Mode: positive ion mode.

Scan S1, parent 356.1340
strong (>30%): 74.097 [C4H12N+]
medium (5-30%): 57.071 [C4H9+] 218.082 [C12H12NO3+] 220.097 [C12H14NO3+] 278.102 292.119 [C15H18NO5+] 320.114 [C16H18NO6+] 338.084 338.123 [C16H20NO7+] 356.137 [C16H22NO8+ (precursor)]
What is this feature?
The ion is C16H22NO8+. It comes off at 2.5 min.

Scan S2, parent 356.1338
strong (>30%): 74.097 [C4H12N+]
medium (5-30%): 57.071 [C4H9+] 218.151 252.123 [C13H18NO4+] 278.102 [C14H16NO5+] 292.083 [C14H14NO6+] 293.104 296.112 303.339 338.122
What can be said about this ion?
The ion is C16H22NO8+. It comes off at 2.7 min.

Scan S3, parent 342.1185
strong (>30%): 74.097 [C4H12N+]
medium (5-30%): 57.071 [C4H9+] 124.076 [C7H10NO+] 204.067 [C11H10NO3+] 234.111 264.087 [C13H14NO5+] 278.103 [C14H16NO5+] 282.097 296.112 324.109 [C15H18NO7+]
What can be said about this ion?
Ion C15H20NO8+, likely [M+H]+ of C15H19NO8; structure open. It comes off at 2.4 min.

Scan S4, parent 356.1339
strong (>30%): 74.097 [C4H12N+]
medium (5-30%): 57.070 [C4H9+] 218.082 [C12H12NO3+] 218.140 278.103 [C14H16NO5+] 292.117 293.102 [C15H17O6+] 320.114 [C16H18NO6+] 338.122 356.132 [C16H22NO8+ (precursor)]
Which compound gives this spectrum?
The ion is C16H22NO8+. It comes off at 2.8 min.

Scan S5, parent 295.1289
strong (>30%): 277.118 [C14H17N2O4+] 295.129 [C14H19N2O5+ (precursor)]
medium (5-30%): 133.101 [C10H13+] 147.080 [C10H11O+] 161.096 [C11H13O+] 175.076 [C11H11O2+] 203.070 [C12H11O3+] 231.103 249.123 277.155
Annotation?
The ion is C14H19N2O5+. It comes off at 2.3 min.

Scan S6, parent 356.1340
strong (>30%): 74.097 [C4H12N+]
medium (5-30%): 57.070 [C4H9+] 102.092 [C5H12NO+] 220.097 [C12H14NO3+] 222.243 278.102 [C14H16NO5+] 292.081 [C14H14NO6+] 292.117 338.083 338.123 [C16H20NO7+]
Identity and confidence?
The ion is C16H22NO8+. It comes off at 2.2 min.

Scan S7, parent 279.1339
strong (>30%): 261.124 [C14H17N2O3+] 279.135 [C14H19N2O4+ (precursor)]
medium (5-30%): 124.076 [C7H10NO+] 145.101 [C11H13+] 159.080 [C11H11O+] 173.096 [C12H13O+] 178.087 [C10H12NO2+] 187.076 [C12H11O2+] 233.128 251.140 [C13H19N2O3+]
Annotation?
Ion C14H19N2O4+, likely [M+H]+ of C14H18N2O4; structure open. It comes off at 2.9 min.

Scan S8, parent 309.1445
strong (>30%): 291.134 [C15H19N2O4+] 309.145 [C15H21N2O5+ (precursor)]
medium (5-30%): 124.076 [C7H10NO+] 159.081 [C11H11O+] 175.076 [C11H11O2+] 189.091 [C12H13O2+] 263.102 277.118 [C14H17N2O4+] 291.096 292.118 [C15H18NO5+]
Best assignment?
The ion is C15H21N2O5+. It comes off at 2.2 min.

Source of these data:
Source given for the study: environmental samples
MS platform: Q Exactive
Preparation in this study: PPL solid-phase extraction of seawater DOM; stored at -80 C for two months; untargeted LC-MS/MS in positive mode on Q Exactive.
Sample: material: seawater dissolved organic matter (PPL extract); method: LC-MS/MS positive mode, Q Exactive; setting: CTD cast seawater
Project: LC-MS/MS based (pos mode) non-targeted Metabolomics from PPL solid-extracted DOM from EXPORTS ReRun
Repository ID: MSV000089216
